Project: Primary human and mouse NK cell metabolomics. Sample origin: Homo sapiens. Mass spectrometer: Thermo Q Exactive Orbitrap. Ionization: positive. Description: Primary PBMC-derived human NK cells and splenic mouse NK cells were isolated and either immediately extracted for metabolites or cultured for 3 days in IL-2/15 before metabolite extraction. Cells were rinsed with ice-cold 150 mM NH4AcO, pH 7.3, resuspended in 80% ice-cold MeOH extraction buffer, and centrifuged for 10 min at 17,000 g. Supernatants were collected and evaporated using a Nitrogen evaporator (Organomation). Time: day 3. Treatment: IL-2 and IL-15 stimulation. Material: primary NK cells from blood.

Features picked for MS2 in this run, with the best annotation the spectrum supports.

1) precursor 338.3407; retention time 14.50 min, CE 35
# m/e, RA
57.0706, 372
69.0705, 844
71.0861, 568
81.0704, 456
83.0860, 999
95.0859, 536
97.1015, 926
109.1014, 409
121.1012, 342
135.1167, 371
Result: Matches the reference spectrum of FA 22:1 amide: C22H43NO, ion [M+H]+.
Assigned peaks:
  m/z 57.0706 C4H9+
  m/z 69.0705 C5H9+
  m/z 71.0861 C5H11+
  m/z 81.0704 C6H9+
  m/z 83.0860 C6H11+
  m/z 95.0859 C7H11+
  m/z 97.1015 C7H13+
  m/z 109.1014 C8H13+
  m/z 121.1012 C9H13+
  m/z 135.1167 C10H15+

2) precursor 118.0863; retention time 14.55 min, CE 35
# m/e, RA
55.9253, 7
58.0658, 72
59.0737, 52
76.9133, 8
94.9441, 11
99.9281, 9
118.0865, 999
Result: The ion is C5H12NO2+.
Assigned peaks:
  m/z 58.0658 C3H8N+ (C2H4O2 lost)
  m/z 118.0865 C5H12NO2+ precursor

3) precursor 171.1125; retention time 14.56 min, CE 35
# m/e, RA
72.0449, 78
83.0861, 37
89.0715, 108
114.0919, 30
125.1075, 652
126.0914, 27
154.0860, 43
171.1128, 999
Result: The ion is C8H15N2O2+.
Assigned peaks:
  m/z 72.0449 C3H6NO+ (C5H9NO lost)
  m/z 83.0861 C6H11+ (C2H4N2O2 lost)
  m/z 89.0715 C3H9N2O+ (C5H6O lost)
  m/z 114.0919 C6H12NO+ (C2H3NO lost)
  m/z 125.1075 C7H13N2+ (CH2O2 lost)
  m/z 126.0914 C7H12NO+ (CH3NO lost)
  m/z 154.0860 C8H12NO2+ (NH3 lost)
  m/z 171.1128 C8H15N2O2+ precursor

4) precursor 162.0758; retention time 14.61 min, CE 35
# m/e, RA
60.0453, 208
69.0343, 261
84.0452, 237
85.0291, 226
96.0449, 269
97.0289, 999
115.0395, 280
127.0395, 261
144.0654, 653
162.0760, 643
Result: The ion is C6H12NO4+.
Assigned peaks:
  m/z 60.0453 C2H6NO+ (C4H6O3 lost)
  m/z 69.0343 C4H5O+ (C2H7NO3 lost)
  m/z 84.0452 C4H6NO+ (C2H6O3 lost)
  m/z 85.0291 C4H5O2+ (C2H7NO2 lost)
  m/z 96.0449 C5H6NO+ (CH6O3 lost)
  m/z 97.0289 C5H5O2+ (CH7NO2 lost)
  m/z 115.0395 C5H7O3+ (CH5NO lost)
  m/z 127.0395 C6H7O3+ (H2O + NH3 lost)
  m/z 144.0654 C6H10NO3+ (H2O lost)
  m/z 162.0760 C6H12NO4+ precursor

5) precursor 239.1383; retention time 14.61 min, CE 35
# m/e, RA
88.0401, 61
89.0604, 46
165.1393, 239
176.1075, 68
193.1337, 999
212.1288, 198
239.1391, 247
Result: The ion is C12H19N2O3+.
Ranked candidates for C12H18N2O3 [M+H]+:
  O=C(O)C1C2CNCC(C2)C2CCCC(=O)N21, p=4%
  2-amino-6-(2-formyl-5-methylpyrrol-1-yl)hexanoic acid, Cc1ccc(C=O)n1CCCCC(N)C(=O)O (in silico), p=4%
  O=C(O)C1CC2(CN1)CC1(CCCC1)NC2=O, p=3%
  none of these, p=89%
Assigned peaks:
  m/z 88.0401 C3H6NO2+ (C9H13NO lost)
  m/z 165.1393 C10H17N2+ (C2H2O3 lost)
  m/z 176.1075 C11H14NO+ (CH5NO2 lost)
  m/z 193.1337 C11H17N2O+ (CH2O2 lost)
  m/z 212.1288 C11H18NO3+ (HCN lost)
  m/z 239.1391 C12H19N2O3+ precursor

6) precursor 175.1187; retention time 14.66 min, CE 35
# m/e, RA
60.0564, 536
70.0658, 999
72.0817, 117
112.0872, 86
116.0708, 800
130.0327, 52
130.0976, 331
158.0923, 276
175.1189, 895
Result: C6H14N4O2, seen as [M+H]+. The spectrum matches Arginine, N=C(N)NCCCC(N)C(=O)O (MSI level 2).
Assigned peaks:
  m/z 70.0658 C4H8N+ (C2H7N3O2 lost)
  m/z 72.0817 C4H10N+ (C2H5N3O2 lost)
  m/z 112.0872 C5H10N3+ (CH5NO2 lost)
  m/z 116.0708 C5H10NO2+ from *CCCC(N)C(=O)O
  m/z 130.0976 C5H12N3O+ (CH3NO lost)
  m/z 158.0923 C6H12N3O2+ (NH3 lost)
  m/z 175.1189 C6H15N4O2+ precursor

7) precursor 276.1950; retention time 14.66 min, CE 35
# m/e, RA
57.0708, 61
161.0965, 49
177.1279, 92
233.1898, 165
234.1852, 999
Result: The ion is C17H26NO2+.
Assigned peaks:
  m/z 57.0708 C4H9+
  m/z 161.0965 C11H13O+ (C6H13NO lost)
  m/z 177.1279 C12H17O+ (C5H9NO lost)
  m/z 233.1898 C16H25O+ (HNCO lost)
  m/z 234.1852 C15H24NO+ (C2H2O lost)

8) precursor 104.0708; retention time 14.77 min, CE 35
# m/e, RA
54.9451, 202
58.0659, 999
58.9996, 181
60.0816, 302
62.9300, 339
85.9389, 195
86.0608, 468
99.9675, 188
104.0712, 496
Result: C4H10NO2+; most likely C4H9NO2 as [M+H]+. No structure assigned.
Ranked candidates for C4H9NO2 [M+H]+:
  3-aminoisobutanoic acid, CC(CN)C(=O)O, p=22%
  none of these, p=78%
Assigned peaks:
  m/z 58.0659 C3H8N+ (CH2O2 lost)
  m/z 60.0816 C3H10N+ (CO2 lost)
  m/z 86.0608 C4H8NO+ (H2O lost)
  m/z 104.0712 C4H10NO2+ precursor

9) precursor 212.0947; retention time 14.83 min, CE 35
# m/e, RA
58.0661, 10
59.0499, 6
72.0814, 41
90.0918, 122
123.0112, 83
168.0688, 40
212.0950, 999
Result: The ion is C7H18NO4S+.
Assigned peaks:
  m/z 58.0661 C3H8N+ (C4H10O4S lost)
  m/z 59.0499 C3H7O+ (C4H11NO3S lost)
  m/z 72.0814 C4H10N+ (C3H8O4S lost)
  m/z 90.0918 C4H12NO+ (C3H6O3S lost)
  m/z 123.0112 C3H7O3S+ (C4H11NO lost)
  m/z 168.0688 C5H14NO3S+ (C2H4O lost)
  m/z 212.0950 C7H18NO4S+ precursor

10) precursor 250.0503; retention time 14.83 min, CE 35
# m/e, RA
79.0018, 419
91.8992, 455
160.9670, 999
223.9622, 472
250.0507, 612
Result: The ion is C7H17KNO4S+. This ion alone may not settle the call.
Assigned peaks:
  m/z 79.0018 CH3O4+ (C6H14KNS lost)
  m/z 160.9670 C3H6KO3S+ (C4H11NO lost)
  m/z 250.0507 C7H17KNO4S+ precursor

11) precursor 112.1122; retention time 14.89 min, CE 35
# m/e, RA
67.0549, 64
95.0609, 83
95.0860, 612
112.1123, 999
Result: The ion is C7H14N+.
Assigned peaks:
  m/z 67.0549 C5H7+ (C2H7N lost)
  m/z 95.0860 C7H11+ (NH3 lost)
  m/z 112.1123 C7H14N+ precursor

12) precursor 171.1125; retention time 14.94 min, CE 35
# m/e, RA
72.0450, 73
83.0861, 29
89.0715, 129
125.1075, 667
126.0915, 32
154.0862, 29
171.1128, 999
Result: The ion is C8H15N2O2+.
Assigned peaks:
  m/z 72.0450 C3H6NO+ (C5H9NO lost)
  m/z 83.0861 C6H11+ (C2H4N2O2 lost)
  m/z 89.0715 C3H9N2O+ (C5H6O lost)
  m/z 125.1075 C7H13N2+ (CH2O2 lost)
  m/z 126.0915 C7H12NO+ (CH3NO lost)
  m/z 154.0862 C8H12NO2+ (NH3 lost)
  m/z 171.1128 C8H15N2O2+ precursor

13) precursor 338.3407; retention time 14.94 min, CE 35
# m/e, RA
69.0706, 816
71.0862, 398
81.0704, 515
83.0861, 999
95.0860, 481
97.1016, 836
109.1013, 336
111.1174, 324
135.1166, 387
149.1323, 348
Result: Lipid FA 22:1 amide (C22H43NO, [M+H]+), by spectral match.
Assigned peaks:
  m/z 69.0706 C5H9+
  m/z 71.0862 C5H11+
  m/z 81.0704 C6H9+
  m/z 83.0861 C6H11+
  m/z 95.0860 C7H11+
  m/z 97.1016 C7H13+
  m/z 109.1013 C8H13+
  m/z 111.1174 C8H15+
  m/z 135.1166 C10H15+
  m/z 149.1323 C11H17+ (C11H27NO lost)

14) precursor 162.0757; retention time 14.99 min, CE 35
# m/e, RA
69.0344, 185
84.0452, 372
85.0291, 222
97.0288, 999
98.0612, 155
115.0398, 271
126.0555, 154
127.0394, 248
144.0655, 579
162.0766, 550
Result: The ion is C6H12NO4+.
Assigned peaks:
  m/z 69.0344 C4H5O+ (C2H7NO3 lost)
  m/z 84.0452 C4H6NO+ (C2H6O3 lost)
  m/z 85.0291 C4H5O2+ (C2H7NO2 lost)
  m/z 97.0288 C5H5O2+ (CH7NO2 lost)
  m/z 98.0612 C5H8NO+ (CH2O2 + H2O lost)
  m/z 115.0398 C5H7O3+ (CH5NO lost)
  m/z 126.0555 C6H8NO2+ (2 H2O lost)
  m/z 127.0394 C6H7O3+ (H2O + NH3 lost)
  m/z 144.0655 C6H10NO3+ (H2O lost)
  m/z 162.0766 C6H12NO4+ precursor

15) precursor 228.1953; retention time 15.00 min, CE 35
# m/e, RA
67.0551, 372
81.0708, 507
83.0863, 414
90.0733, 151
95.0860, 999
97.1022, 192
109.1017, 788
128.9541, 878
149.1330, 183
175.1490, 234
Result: The ion is C13H26NO2+.
Assigned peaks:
  m/z 67.0551 C5H7+ (C8H19NO2 lost)
  m/z 81.0708 C6H9+ (C7H17NO2 lost)
  m/z 83.0863 C6H11+ (C7H15NO2 lost)
  m/z 95.0860 C7H11+ (C6H15NO2 lost)
  m/z 97.1022 C7H13+ (C6H13NO2 lost)
  m/z 109.1017 C8H13+ (C5H13NO2 lost)
  m/z 149.1330 C11H17+ (C2H9NO2 lost)
  m/z 175.1490 C13H19+ (2 H2O + NH3 lost)

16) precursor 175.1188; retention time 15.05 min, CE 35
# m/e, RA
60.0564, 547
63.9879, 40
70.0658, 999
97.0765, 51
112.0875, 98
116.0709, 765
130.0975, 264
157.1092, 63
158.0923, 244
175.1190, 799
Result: Arginine, C6H14N4O2, [M+H]+, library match (level 2). SMILES N=C(N)NCCCC(N)C(=O)O.
Assigned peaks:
  m/z 70.0658 C4H8N+ (C2H7N3O2 lost)
  m/z 112.0875 C5H10N3+ (CH5NO2 lost)
  m/z 116.0709 C5H10NO2+ from *CCCC(N)C(=O)O
  m/z 130.0975 C5H12N3O+ (CH3NO lost)
  m/z 157.1092 C6H13N4O+ (H2O lost)
  m/z 158.0923 C6H12N3O2+ (NH3 lost)
  m/z 175.1190 C6H15N4O2+ precursor

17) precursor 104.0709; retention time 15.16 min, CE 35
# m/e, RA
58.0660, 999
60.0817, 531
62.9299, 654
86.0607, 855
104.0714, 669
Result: C4H10NO2+; most likely C4H9NO2 as [M+H]+. No structure assigned.
Ranked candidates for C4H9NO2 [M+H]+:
  3-aminoisobutanoic acid, CC(CN)C(=O)O, p=23%
  none of these, p=77%
Assigned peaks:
  m/z 58.0660 C3H8N+ (CH2O2 lost)
  m/z 60.0817 C3H10N+ (CO2 lost)
  m/z 86.0607 C4H8NO+ (H2O lost)
  m/z 104.0714 C4H10NO2+ precursor

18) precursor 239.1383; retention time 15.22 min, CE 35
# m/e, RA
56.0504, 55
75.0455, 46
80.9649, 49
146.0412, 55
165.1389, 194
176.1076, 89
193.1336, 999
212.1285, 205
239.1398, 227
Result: The ion is C12H19N2O3+.
Ranked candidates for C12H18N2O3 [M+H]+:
  O=C(O)C1C2CNCC(C2)C2CCCC(=O)N21, p=4%
  2-amino-6-(2-formyl-5-methylpyrrol-1-yl)hexanoic acid, Cc1ccc(C=O)n1CCCCC(N)C(=O)O (in silico), p=4%
  O=C(O)C1CC2(CN1)CC1(CCCC1)NC2=O, p=3%
  none of these, p=89%
Assigned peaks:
  m/z 56.0504 C3H6N+ (C9H13NO3 lost)
  m/z 75.0455 C3H7O2+ (C9H12N2O lost)
  m/z 165.1389 C10H17N2+ (C2H2O3 lost)
  m/z 176.1076 C11H14NO+ (CH5NO2 lost)
  m/z 193.1336 C11H17N2O+ (CH2O2 lost)
  m/z 212.1285 C11H18NO3+ (HCN lost)
  m/z 239.1398 C12H19N2O3+ precursor

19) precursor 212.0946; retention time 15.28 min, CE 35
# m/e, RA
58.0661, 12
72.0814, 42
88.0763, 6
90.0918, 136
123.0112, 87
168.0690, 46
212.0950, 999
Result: The ion is C7H18NO4S+.
Assigned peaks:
  m/z 58.0661 C3H8N+ (C4H10O4S lost)
  m/z 72.0814 C4H10N+ (C3H8O4S lost)
  m/z 88.0763 C4H10NO+ (C3H8O3S lost)
  m/z 90.0918 C4H12NO+ (C3H6O3S lost)
  m/z 123.0112 C3H7O3S+ (C4H11NO lost)
  m/z 168.0690 C5H14NO3S+ (C2H4O lost)
  m/z 212.0950 C7H18NO4S+ precursor

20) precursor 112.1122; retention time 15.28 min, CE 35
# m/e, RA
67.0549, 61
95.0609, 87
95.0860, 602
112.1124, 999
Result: The ion is C7H14N+.
Assigned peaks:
  m/z 67.0549 C5H7+ (C2H7N lost)
  m/z 95.0860 C7H11+ (NH3 lost)
  m/z 112.1124 C7H14N+ precursor

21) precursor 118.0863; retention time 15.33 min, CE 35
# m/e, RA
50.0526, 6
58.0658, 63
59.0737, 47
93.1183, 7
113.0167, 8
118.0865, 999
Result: The ion is C5H12NO2+.
Assigned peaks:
  m/z 58.0658 C3H8N+ (C2H4O2 lost)
  m/z 118.0865 C5H12NO2+ precursor

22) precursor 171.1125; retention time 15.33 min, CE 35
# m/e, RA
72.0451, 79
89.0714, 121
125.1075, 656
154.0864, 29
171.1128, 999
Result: C8H15N2O2+; most likely C8H14N2O2 as [M+H]+. No structure assigned.
Assigned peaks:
  m/z 72.0451 C3H6NO+ (C5H9NO lost)
  m/z 89.0714 C3H9N2O+ (C5H6O lost)
  m/z 125.1075 C7H13N2+ (CH2O2 lost)
  m/z 154.0864 C8H12NO2+ (NH3 lost)
  m/z 171.1128 C8H15N2O2+ precursor

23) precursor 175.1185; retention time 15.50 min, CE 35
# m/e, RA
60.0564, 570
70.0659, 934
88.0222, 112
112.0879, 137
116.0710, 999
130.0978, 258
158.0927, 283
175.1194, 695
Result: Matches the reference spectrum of Arginine. Formula C6H14N4O2, ion [M+H]+, structure N=C(N)NCCCC(N)C(=O)O.
Assigned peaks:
  m/z 70.0659 C4H8N+ (C2H7N3O2 lost)
  m/z 112.0879 C5H10N3+ (CH5NO2 lost)
  m/z 116.0710 C5H10NO2+ from *CCCC(N)C(=O)O
  m/z 130.0978 C5H12N3O+ (CH3NO lost)
  m/z 158.0927 C6H12N3O2+ (NH3 lost)
  m/z 175.1194 C6H15N4O2+ precursor

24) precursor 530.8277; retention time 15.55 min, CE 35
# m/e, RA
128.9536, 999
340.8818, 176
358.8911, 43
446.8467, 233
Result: No annotation.

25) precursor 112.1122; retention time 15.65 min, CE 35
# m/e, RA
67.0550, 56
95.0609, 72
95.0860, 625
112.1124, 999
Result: The ion is C7H14N+.
Assigned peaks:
  m/z 67.0550 C5H7+ (C2H7N lost)
  m/z 95.0860 C7H11+ (NH3 lost)
  m/z 112.1124 C7H14N+ precursor

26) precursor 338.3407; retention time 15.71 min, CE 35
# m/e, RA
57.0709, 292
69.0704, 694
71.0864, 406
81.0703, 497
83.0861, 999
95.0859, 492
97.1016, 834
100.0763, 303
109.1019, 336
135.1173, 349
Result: C22H43NO, seen as [M+H]+: FA 22:1 amide.
Assigned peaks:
  m/z 57.0709 C4H9+
  m/z 69.0704 C5H9+
  m/z 71.0864 C5H11+
  m/z 81.0703 C6H9+
  m/z 83.0861 C6H11+
  m/z 95.0859 C7H11+
  m/z 97.1016 C7H13+
  m/z 100.0763 C5H10NO+
  m/z 109.1019 C8H13+
  m/z 135.1173 C10H15+

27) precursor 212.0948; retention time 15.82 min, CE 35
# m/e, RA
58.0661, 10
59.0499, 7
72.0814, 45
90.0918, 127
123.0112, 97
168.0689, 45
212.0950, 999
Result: The ion is C7H18NO4S+.
Assigned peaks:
  m/z 58.0661 C3H8N+ (C4H10O4S lost)
  m/z 59.0499 C3H7O+ (C4H11NO3S lost)
  m/z 72.0814 C4H10N+ (C3H8O4S lost)
  m/z 90.0918 C4H12NO+ (C3H6O3S lost)
  m/z 123.0112 C3H7O3S+ (C4H11NO lost)
  m/z 168.0689 C5H14NO3S+ (C2H4O lost)
  m/z 212.0950 C7H18NO4S+ precursor

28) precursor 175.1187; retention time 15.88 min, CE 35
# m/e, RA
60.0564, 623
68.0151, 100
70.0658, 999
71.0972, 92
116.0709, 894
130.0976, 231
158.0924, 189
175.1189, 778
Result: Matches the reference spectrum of Arginine. Formula C6H14N4O2, ion [M+H]+, structure C(=N)(N)NCCCC(N)C(=O)O.
Assigned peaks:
  m/z 70.0658 C4H8N+ (C2H7N3O2 lost)
  m/z 116.0709 C5H10NO2+ from *CCCC(N)C(=O)O
  m/z 130.0976 C5H12N3O+ (CH3NO lost)
  m/z 158.0924 C6H12N3O2+ (NH3 lost)
  m/z 175.1189 C6H15N4O2+ precursor

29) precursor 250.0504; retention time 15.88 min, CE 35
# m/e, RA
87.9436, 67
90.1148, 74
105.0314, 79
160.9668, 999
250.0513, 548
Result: The ion is C7H17KNO4S+. This ion alone may not settle the call.
Assigned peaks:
  m/z 160.9668 C3H6KO3S+ (C4H11NO lost)
  m/z 250.0513 C7H17KNO4S+ precursor

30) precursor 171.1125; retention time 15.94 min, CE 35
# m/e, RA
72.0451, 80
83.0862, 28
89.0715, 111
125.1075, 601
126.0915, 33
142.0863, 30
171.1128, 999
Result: The ion is C8H15N2O2+.
Assigned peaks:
  m/z 72.0451 C3H6NO+ (C5H9NO lost)
  m/z 83.0862 C6H11+ (C2H4N2O2 lost)
  m/z 89.0715 C3H9N2O+ (C5H6O lost)
  m/z 125.1075 C7H13N2+ (CH2O2 lost)
  m/z 126.0915 C7H12NO+ (CH3NO lost)
  m/z 142.0863 C7H12NO2+ (CH3N lost)
  m/z 171.1128 C8H15N2O2+ precursor
